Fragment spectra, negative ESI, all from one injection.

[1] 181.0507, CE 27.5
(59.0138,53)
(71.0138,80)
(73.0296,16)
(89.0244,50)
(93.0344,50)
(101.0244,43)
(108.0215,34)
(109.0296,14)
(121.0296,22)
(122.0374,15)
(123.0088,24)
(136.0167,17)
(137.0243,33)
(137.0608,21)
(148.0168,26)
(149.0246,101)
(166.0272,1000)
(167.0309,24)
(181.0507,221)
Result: Level 3: related to the [M-H]- ion of Bryonamide B, COc1cc(C(=O)NCCO)ccc1O, with -CH3N (-29.0265 Da). Ion C9H9O4-, neutral C9H10O4. Treat the relationship as a lead only. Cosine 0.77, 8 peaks.
Assigned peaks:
  m/z 109.0296 C6H5O2- (C3H4O2 lost)
  m/z 149.0246 C8H5O3- (CH4O lost)
  m/z 166.0272 C8H6O4-•
  m/z 181.0507 C9H9O4- (precursor)

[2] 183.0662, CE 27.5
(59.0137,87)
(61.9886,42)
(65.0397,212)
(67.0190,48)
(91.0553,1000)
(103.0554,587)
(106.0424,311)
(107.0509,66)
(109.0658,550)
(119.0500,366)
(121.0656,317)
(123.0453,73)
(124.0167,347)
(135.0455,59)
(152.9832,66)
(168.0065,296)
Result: Ion C9H11O4-, likely [M-H]- of C9H12O4; structure open. Confidence 0.87.
Assigned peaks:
  m/z 59.0137 C2H3O2- (C7H8O2 lost)
  m/z 65.0397 C5H5- (C4H6O4 lost)
  m/z 67.0190 C4H3O- (C5H8O3 lost)
  m/z 91.0553 C7H7- (C2H4O4 lost)
  m/z 103.0554 C8H7- (CH4O4 lost)
  m/z 106.0424 C7H6O-•
  m/z 107.0509 C7H7O- (C2H4O3 lost)
  m/z 109.0658 C7H9O- (C2H2O3 lost)
  m/z 119.0500 C8H7O- (CH2O2 + H2O lost)
  m/z 121.0656 C8H9O- (CH2O3 lost)
  m/z 123.0453 C7H7O2- (C2H4O2 lost)
  m/z 124.0167 C6H4O3-•
  m/z 135.0455 C8H7O2- (CH4O2 lost)

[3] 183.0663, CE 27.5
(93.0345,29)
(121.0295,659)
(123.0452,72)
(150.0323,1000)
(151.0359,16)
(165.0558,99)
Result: Ion C9H11O4-, likely [M-H]- of C9H12O4; structure open. Confidence 0.92.
Ranked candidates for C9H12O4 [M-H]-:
  2-(hydroxymethyl)-5-methoxy-4-methylbenzene-1,3-diol, COc1cc(O)c(CO)c(O)c1C 26%
  4-(hydroxymethyl)-5-methoxy-2-methylbenzene-1,3-diol, COc1cc(O)c(C)c(O)c1CO 13%
  4-(1,2-dihydroxypropyl)benzene-1,2-diol, CC(O)C(O)c1ccc(O)c(O)c1 (in silico) 3%
  none of these 58%
Assigned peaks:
  m/z 121.0295 C7H5O2- (C2H6O2 lost)
  m/z 123.0452 C7H7O2- (C2H4O2 lost)
  m/z 150.0323 C8H6O3-•
  m/z 165.0558 C9H9O3- (H2O lost)

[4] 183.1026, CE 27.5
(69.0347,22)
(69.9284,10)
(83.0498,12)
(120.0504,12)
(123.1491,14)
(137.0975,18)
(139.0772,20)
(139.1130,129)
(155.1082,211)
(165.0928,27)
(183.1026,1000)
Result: Composition C10H15O3-; not identified further. Confidence 1.00.
Assigned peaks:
  m/z 69.0347 C4H5O- (C6H10O2 lost)
  m/z 83.0498 C5H7O- (C5H8O2 lost)
  m/z 137.0975 C9H13O- (CH2O2 lost)
  m/z 139.0772 C8H11O2- (C2H4O lost)
  m/z 139.1130 C9H15O- (CO2 lost)
  m/z 155.1082 C9H15O2- (CO lost)
  m/z 165.0928 C10H13O2- (H2O lost)
  m/z 183.1026 C10H15O3- (precursor)

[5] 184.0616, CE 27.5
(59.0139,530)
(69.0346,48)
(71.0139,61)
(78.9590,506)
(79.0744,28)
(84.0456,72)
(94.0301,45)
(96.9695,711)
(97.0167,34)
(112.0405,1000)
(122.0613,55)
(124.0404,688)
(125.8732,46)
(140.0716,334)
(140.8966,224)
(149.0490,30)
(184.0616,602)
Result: Composition C8H10NO4-; not identified further. Confidence 1.00.
Assigned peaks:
  m/z 59.0139 C2H3O2- (C6H7NO2 lost)
  m/z 69.0346 C4H5O- (C4H5NO3 lost)
  m/z 71.0139 C3H3O2- (C5H7NO2 lost)
  m/z 84.0456 C4H6NO- (C4H4O3 lost)
  m/z 94.0301 C5H4NO- (C3H6O3 lost)
  m/z 112.0405 C5H6NO2- (C3H4O2 lost)
  m/z 122.0613 C7H8NO- (CH2O3 lost)
  m/z 124.0404 C6H6NO2- (C2H4O2 lost)
  m/z 140.0716 C7H10NO2- (CO2 lost)
  m/z 184.0616 C8H10NO4- (precursor)

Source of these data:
Species named by the depositors: Cycas revoluta
Instrument: Q Exactive
Study: Reference metabolome of Cycas revoluta, several tissues, redundant spectra removed
